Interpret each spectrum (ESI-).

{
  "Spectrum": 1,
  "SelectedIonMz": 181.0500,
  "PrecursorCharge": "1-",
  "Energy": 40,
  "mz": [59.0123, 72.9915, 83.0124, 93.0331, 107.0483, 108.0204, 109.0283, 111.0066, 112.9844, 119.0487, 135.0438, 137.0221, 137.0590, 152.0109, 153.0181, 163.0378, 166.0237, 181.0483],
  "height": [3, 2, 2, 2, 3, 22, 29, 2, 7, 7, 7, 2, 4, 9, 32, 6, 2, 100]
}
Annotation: Ion formula C9H9O4-; adduct and structure open. Class: Benzene and substituted derivatives. RT = 405 s.
Fragment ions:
  59.0123 C2H3O2-
  72.9915 C2HO3-
  83.0124 C4H3O2- (loss of C5H6O2)
  93.0331 C6H5O- (loss of C3H4O3)
  107.0483 C7H7O- (loss of C2H2O3)
  109.0283 C6H5O2- (loss of C3H4O2)
  111.0066 C5H3O3- (loss of C4H6O)
  119.0487 C8H7O- (loss of CH2O3)
  135.0438 C8H7O2- (loss of CH2O2)
  137.0221 C7H5O3- (loss of C2H4O)
  137.0590 C8H9O2- (loss of CO2)
  153.0181 C7H5O4- (loss of C2H4)
  163.0378 C9H7O3- (loss of H2O)
  181.0483 precursor

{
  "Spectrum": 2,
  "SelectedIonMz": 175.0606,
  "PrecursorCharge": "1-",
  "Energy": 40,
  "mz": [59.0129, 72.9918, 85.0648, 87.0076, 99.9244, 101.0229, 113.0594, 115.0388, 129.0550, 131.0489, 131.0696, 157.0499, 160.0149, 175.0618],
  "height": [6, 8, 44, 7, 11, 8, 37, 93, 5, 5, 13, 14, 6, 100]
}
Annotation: C7H12O5, seen as [M-H]-. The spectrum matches 2-Isopropylmalic acid, CC(C)C(O)(CC(=O)O)C(=O)O (MSI level 2). Regioisomers cannot be ruled out by MS2. Compound class: Lipids and lipid-like molecules / Fatty Acyls. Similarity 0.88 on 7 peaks. RT = 405 s.
Fragment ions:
  59.0129 C2H3O2- acetate or sugar cross-ring ion
  85.0648 C5H9O- (loss of C2H2O4)
  113.0594 C6H9O2- (loss of CH2O3)
  115.0388 C5H7O3- (loss of C2H4O2)
  129.0550 C6H9O3- (loss of CH2O2)
  131.0696 C6H11O3- (loss of CO2)
  157.0499 C7H9O4- (loss of H2O)

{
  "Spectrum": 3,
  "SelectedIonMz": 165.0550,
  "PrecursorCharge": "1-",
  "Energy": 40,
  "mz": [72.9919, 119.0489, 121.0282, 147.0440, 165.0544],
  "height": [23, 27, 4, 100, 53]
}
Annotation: [M-H]-, C9H10O3, O=C(O)C(O)Cc1ccccc1, 3-phenyllactic acid [level 2] Alternative with the same formula: Tropic acid (O=C(O)C(CO)c1ccccc1). Class: Phenylpropanoic acids. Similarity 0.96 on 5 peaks. RT = 405 s.
Fragment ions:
  72.9919 C2HO3- (loss of C7H8)
  119.0489 C8H7O- (loss of CH2O2)
  147.0440 C9H7O2- (loss of H2O)
  165.0544 precursor

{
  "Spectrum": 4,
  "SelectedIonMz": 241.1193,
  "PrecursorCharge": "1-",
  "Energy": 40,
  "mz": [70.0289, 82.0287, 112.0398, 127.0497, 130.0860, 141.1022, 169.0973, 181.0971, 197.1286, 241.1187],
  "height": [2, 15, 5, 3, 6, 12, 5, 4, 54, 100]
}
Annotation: Ion formula C11H17N2O4-; adduct and structure open. Class: Carboxylic acids and derivatives. Possibly formed in the source. RT = 406 s.
Fragment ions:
  70.0289 C3H4NO-
  82.0287 C4H4NO-
  112.0398 C5H6NO2-
  127.0497 C5H7N2O2-
  130.0860 C6H12NO2-
  141.1022 C7H13N2O-
  169.0973 C8H13N2O2- (loss of C3H4O2)
  181.0971 C9H13N2O2- (loss of C2H4O2)
  197.1286 C10H17N2O2- (loss of CO2)
  241.1187 precursor

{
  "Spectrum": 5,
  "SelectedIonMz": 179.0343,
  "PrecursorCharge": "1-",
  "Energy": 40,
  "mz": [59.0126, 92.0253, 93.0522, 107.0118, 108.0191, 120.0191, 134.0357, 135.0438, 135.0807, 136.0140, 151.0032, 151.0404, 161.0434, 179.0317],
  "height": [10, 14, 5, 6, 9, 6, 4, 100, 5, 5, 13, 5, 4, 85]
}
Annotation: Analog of 4-Hydroxybenzoic acid (O=C(O)c1ccc(O)cc1); mass difference +42.0106, +C2H2O. That gives C9H8O4 ([M-H]-). The scaffold is a hypothesis. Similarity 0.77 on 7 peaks. RT = 406 s.
Fragment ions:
  135.0438 C8H7O2- (loss of CO2)
  179.0317 precursor

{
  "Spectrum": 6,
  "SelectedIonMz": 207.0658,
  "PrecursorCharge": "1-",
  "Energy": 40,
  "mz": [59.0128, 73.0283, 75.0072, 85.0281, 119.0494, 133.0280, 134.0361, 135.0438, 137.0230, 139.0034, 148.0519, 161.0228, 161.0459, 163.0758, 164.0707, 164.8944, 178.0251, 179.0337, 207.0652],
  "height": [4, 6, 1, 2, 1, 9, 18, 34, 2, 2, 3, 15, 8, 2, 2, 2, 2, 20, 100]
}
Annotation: C11H12O4, [M-H]-: Ethyl caffeate or an isomer (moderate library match). c1(C=CC(=O)OCC)ccc(O)c(O)c1. Belongs to Phenylpropanoids and polyketides / Cinnamic acids and derivatives. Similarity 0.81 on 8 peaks. RT = 406 s.
Fragment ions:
  75.0072 C2H3O3-
  133.0280 C8H5O2- (loss of C3H6O2)
  135.0438 C8H7O2- (loss of C3H4O2)
  137.0230 C7H5O3- (loss of C4H6O)
  161.0228 C9H5O3- (loss of C2H6O)
  179.0337 C9H7O4- (loss of C2H4)
  207.0652 precursor

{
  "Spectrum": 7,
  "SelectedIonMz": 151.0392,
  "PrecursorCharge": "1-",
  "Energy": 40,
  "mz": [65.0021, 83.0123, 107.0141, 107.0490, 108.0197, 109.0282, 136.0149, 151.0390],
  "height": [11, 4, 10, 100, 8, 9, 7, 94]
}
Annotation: C8H7O3-; most likely C8H8O3 as [M-H]-. No structure assigned. RT = 406 s.
Fragment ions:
  65.0021 C4HO- (loss of C4H6O2)
  83.0123 C4H3O2- (loss of C4H4O)
  107.0490 C7H7O- (loss of CO2)
  109.0282 C6H5O2- (loss of C2H2O)
  151.0390 precursor
Ranked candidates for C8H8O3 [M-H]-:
  2',4'-dihydroxyacetophenone, CC(=O)c1ccc(O)cc1O: 3%
  2,6-dihydroxyacetophenone, CC(=O)c1c(O)cccc1O: 3%
  3',5'-Dihydroxyacetophenone, CC(=O)c1cc(O)cc(O)c1: 3%
  Orsellinaldehyde, Cc1cc(O)cc(O)c1C=O: 3%
  4-hydroxyphenylacetic acid, O=C(O)Cc1ccc(O)cc1: 3%
  not listed: 85%

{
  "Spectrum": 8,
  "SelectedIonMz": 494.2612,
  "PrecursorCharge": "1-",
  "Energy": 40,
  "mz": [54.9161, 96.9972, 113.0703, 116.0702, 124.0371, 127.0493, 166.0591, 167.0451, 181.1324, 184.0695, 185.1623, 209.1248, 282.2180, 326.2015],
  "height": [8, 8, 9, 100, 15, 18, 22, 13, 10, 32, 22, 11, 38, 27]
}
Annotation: C23H36N5O7-; most likely C23H37N5O7 as [M-H]-. No structure assigned. Class: Polypeptides. RT = 406 s.
Fragment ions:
  113.0703 C5H9N2O-
  116.0702 C5H10NO2-
  127.0493 C5H7N2O2-
  167.0451 C7H7N2O3-
  181.1324 C10H17N2O-
  326.2015 C11H28N5O6-

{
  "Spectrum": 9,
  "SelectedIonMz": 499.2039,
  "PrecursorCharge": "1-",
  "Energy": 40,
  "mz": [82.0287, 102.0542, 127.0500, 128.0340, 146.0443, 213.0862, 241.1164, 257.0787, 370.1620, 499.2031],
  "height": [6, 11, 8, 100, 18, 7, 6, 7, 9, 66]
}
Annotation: Ion formula C21H31N4O10-; adduct and structure open. RT = 406 s.
Fragment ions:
  82.0287 C4H4NO-
  102.0542 C4H8NO2-
  127.0500 C5H7N2O2-
  128.0340 C5H6NO3-
  146.0443 C5H8NO4-
  213.0862 C9H13N2O4-
  241.1164 C11H17N2O4-
  257.0787 C15H13O4-
  499.2031 precursor

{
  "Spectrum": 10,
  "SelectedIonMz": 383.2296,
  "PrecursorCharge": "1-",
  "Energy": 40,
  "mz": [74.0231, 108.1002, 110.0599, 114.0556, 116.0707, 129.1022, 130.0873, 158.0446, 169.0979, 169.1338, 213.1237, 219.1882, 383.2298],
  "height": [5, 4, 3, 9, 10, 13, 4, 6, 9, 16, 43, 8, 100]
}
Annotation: Ion formula C18H31N4O5-; adduct and structure open. Class: Polypeptides. RT = 406 s.
Fragment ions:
  110.0599 C6H8NO-
  114.0556 C5H8NO2-
  116.0707 C5H10NO2-
  129.1022 C6H13N2O-
  130.0873 C6H12NO2-
  158.0446 C6H8NO4-
  169.0979 C8H13N2O2-
  169.1338 C9H17N2O-
  213.1237 C10H17N2O3-
  383.2298 precursor

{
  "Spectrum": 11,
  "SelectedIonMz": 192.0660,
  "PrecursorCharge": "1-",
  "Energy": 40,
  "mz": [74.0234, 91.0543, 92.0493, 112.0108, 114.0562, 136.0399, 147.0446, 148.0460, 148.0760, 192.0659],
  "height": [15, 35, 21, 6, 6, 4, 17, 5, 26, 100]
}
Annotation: Ion formula C10H10NO3-; adduct and structure open. RT = 406 s.
Fragment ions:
  74.0234 C2H4NO2-
  91.0543 C7H7-
  92.0493 C6H6N-
  136.0399 C7H6NO2- (loss of C3H4O)
  147.0446 C9H7O2- (loss of CH3NO)
  148.0760 C9H10NO- (loss of CO2)
  192.0659 precursor

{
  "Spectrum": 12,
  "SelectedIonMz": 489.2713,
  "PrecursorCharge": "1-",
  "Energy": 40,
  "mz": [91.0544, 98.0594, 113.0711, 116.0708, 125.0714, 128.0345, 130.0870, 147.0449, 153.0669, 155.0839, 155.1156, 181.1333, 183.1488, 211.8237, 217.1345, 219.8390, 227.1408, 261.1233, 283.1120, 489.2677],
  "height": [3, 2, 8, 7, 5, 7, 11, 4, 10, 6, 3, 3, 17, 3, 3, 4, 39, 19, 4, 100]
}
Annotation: Ion formula C25H37N4O6-; adduct and structure open. RT = 407 s.
Fragment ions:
  91.0544 C7H7-
  98.0594 C5H8NO-
  113.0711 C5H9N2O-
  116.0708 C5H10NO2-
  125.0714 C6H9N2O-
  128.0345 C5H6NO3-
  130.0870 C6H12NO2-
  147.0449 C9H7O2-
  153.0669 C7H9N2O2-
  155.0839 C12H11-
  181.1333 C10H17N2O-
  183.1488 C10H19N2O-
  217.1345 C13H17N2O-
  261.1233 C14H17N2O3-
  489.2677 precursor
